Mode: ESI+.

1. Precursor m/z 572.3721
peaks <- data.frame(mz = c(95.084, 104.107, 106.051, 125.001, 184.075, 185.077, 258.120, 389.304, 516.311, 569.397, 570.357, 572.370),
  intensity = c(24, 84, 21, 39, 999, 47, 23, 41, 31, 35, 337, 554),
  annotation = c(NA, "C5H14NO+", NA, NA, "C5H15NO4P+", NA, NA, NA, NA, NA, NA, "C30H55NO7P+ (precursor)"))
Interpretation: Level 3: LPC 22:4 | C30H54NO7P | [M+H]+. Elutes at 469 s.

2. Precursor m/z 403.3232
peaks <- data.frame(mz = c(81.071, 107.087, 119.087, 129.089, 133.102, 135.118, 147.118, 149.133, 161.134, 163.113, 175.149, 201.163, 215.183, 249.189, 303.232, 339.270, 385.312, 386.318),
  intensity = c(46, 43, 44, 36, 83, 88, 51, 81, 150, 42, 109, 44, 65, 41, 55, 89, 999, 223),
  annotation = c("C6H9+", "C8H11+", "C9H11+", NA, "C10H13+", "C10H15+", "C11H15+", "C11H17+", "C12H17+", "C11H15O+", "C13H19+", "C15H21+", "C16H23+ loss of C10H20O3", "C16H25O2+ loss of C10H18O", "C20H31O2+ loss of C6H12O", "C24H35O+ loss of C2H8O2", "C26H41O2+ loss of H2O", NA))
Interpretation: Composition C26H43O3+; not identified further. Likely class: Steroids and steroid derivatives. Elutes at 459 s.

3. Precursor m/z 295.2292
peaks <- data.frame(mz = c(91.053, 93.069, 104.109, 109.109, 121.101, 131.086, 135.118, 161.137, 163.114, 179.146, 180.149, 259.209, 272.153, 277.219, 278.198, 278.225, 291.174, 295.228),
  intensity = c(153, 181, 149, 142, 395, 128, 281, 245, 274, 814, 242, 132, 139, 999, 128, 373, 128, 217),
  annotation = c(NA, NA, NA, NA, "C9H13+ loss of C9H18O3", "C10H11+ loss of C8H20O3", "C10H15+ loss of C8H16O3", NA, "C11H15O+ loss of C7H16O2", "C12H19O+ loss of C6H12O2", NA, "C18H27O+ loss of 2 H2O", NA, "C18H29O2+ loss of H2O", NA, NA, NA, "C18H31O3+ (precursor)"))
Interpretation: Composition C18H31O3+; not identified further. Elutes at 468 s.

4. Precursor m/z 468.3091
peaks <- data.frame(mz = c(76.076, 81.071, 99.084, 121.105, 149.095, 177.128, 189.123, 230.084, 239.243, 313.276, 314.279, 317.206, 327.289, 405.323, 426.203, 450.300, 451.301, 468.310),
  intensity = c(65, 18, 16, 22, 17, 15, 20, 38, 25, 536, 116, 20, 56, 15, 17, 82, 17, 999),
  annotation = c("C3H10NO+", NA, NA, NA, NA, NA, NA, NA, NA, "C19H37O3+ loss of C3H10NO4P", NA, NA, "C20H39O3+ loss of C2H8NO4P", NA, NA, "C22H45NO6P+ loss of H2O", NA, "C22H47NO7P+ (precursor)"))
Interpretation: Composition C22H47NO7P+; not identified further. Likely class: Glycerophospholipids. Elutes at 456 s.

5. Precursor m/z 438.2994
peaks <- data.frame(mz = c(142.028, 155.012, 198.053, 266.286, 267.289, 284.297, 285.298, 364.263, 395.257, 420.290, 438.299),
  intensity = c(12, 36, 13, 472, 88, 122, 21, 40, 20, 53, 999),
  annotation = c(NA, "C3H8O5P+", "C5H13NO5P+", "C18H36N+ loss of C3H9O6P", NA, "C18H38NO+ loss of C3H7O5P", NA, "C18H39NO4P+ loss of C3H6O2", NA, "C21H43NO5P+ loss of H2O", "C21H45NO6P+ (precursor)"))
Interpretation: Tentative: LPE O-16:1 (C21H44NO6P, [M+H]+). Double-bond position and branching are not determined. Belongs to ether lysophosphatidylethanolamine. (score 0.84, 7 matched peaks). Elutes at 463 s.

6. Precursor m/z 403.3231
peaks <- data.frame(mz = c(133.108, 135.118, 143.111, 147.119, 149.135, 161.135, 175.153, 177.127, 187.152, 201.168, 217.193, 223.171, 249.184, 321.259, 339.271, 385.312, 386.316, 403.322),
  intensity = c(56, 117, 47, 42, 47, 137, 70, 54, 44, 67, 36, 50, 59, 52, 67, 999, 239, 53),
  annotation = c(NA, "C10H15+", NA, "C11H15+", "C11H17+", "C12H17+", NA, NA, NA, NA, NA, "C14H23O2+ loss of C12H20O", "C16H25O2+ loss of C10H18O", "C24H33+ loss of C2H10O3", "C24H35O+ loss of C2H8O2", "C26H41O2+ loss of H2O", NA, "C26H43O3+ (precursor)"))
Interpretation: Composition C26H43O3+; not identified further. Likely class: Steroids and steroid derivatives. Elutes at 458 s.

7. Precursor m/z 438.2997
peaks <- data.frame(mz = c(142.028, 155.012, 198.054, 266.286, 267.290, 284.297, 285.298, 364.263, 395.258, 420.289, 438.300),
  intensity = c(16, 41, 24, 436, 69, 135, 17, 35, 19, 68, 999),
  annotation = c("C2H9NO4P+", NA, "C5H13NO5P+", "C18H36N+ loss of C3H9O6P", NA, "C18H38NO+ loss of C3H7O5P", NA, NA, NA, "C21H43NO5P+ loss of H2O", "C21H45NO6P+ (precursor)"))
Interpretation: C21H44NO6P, seen as [M+H]+: LPE O-16:1. Double-bond position and branching are not determined. Class: ether lysophosphatidylethanolamine. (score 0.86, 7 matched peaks). Elutes at 466 s.

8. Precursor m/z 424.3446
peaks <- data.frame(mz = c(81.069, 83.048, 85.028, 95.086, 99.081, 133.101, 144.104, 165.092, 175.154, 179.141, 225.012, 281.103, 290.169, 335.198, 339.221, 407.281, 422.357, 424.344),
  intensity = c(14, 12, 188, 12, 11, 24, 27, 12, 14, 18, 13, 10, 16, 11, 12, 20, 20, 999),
  annotation = c("C6H9+", "C5H7O+", "C4H5O2+", "C7H11+", "C6H11O+", "C10H13+", "C7H14NO2+", "C10H13O2+", NA, NA, NA, NA, NA, NA, NA, NA, NA, "C25H46NO4+ (precursor)"))
Interpretation: Composition C25H46NO4+; not identified further. Likely class: Fatty Acyls. Elutes at 465 s.

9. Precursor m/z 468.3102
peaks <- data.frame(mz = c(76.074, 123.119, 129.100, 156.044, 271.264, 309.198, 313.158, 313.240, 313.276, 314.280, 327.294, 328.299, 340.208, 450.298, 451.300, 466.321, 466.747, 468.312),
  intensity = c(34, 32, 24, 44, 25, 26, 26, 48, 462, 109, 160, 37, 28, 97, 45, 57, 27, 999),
  annotation = c(NA, "C9H15+", NA, "C3H11NO4P+", "C17H35O2+ loss of C5H12NO5P", NA, NA, "C18H33O4+ loss of C4H14NO3P", "C19H37O3+ loss of C3H10NO4P", NA, "C20H39O3+ loss of C2H8NO4P", NA, NA, "C22H45NO6P+ loss of H2O", NA, NA, NA, "C22H47NO7P+ (precursor)"))
Interpretation: Lipid: LPE 17:0 (C22H46NO7P, [M+H]+). Branching and the place of the chain on the backbone are not determined. Elutes at 457 s.

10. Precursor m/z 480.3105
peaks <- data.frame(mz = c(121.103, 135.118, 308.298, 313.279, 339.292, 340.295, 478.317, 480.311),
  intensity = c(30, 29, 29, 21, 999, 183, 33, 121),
  annotation = c(NA, NA, NA, NA, "C21H39O3+ loss of C2H8NO4P", NA, NA, "C23H47NO7P+ (precursor)"))
Interpretation: Lipid: LPE 18:1 (C23H46NO7P, [M+H]+). The chain is known only by its carbons and double bonds. Elutes at 457 s.

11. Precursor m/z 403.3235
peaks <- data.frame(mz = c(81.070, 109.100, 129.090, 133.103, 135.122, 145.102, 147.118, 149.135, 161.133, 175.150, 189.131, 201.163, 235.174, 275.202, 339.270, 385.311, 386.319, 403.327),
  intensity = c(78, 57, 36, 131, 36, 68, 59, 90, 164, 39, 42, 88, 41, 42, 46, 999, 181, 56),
  annotation = c("C6H9+", "C8H13+", NA, "C10H13+", NA, "C11H13+", "C11H15+", "C11H17+", "C12H17+", NA, "C13H17O+", NA, NA, "C18H27O2+ loss of C8H16O", "C24H35O+ loss of C2H8O2", "C26H41O2+ loss of H2O", NA, "C26H43O3+ (precursor)"))
Interpretation: Composition C26H43O3+; not identified further. Likely class: Steroids and steroid derivatives. Elutes at 460 s.

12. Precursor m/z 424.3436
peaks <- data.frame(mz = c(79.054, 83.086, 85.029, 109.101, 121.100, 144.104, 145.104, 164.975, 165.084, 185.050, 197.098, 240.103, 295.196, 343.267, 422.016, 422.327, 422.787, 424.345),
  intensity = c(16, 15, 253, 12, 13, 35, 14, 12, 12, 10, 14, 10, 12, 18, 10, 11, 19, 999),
  annotation = c("C6H7+", "C6H11+", "C4H5O2+", "C8H13+", NA, "C7H14NO2+", "C11H13+", NA, NA, NA, "C14H13O+", NA, "C17H27O4+ loss of C8H19N", "C23H35O2+ loss of C2H11NO2", NA, NA, NA, "C25H46NO4+ (precursor)"))
Interpretation: Composition C25H46NO4+; not identified further. Likely class: Fatty Acyls. Elutes at 464 s.

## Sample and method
Source: Mus musculus
Mass spectrometer: maXis
Preparation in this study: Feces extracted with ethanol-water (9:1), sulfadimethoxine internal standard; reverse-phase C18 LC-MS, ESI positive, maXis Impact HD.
Sample: treatment: high-fat diet; time: 11 months; strain: C57Bl/6; material: feces; genotype: Cd8a knockout; antibiotics: none; method: reverse phase C18, ESI positive, maXis Impact HD; health: NASH, HCC, CD8KO; extract: ethanol-water (9:1)
Dataset: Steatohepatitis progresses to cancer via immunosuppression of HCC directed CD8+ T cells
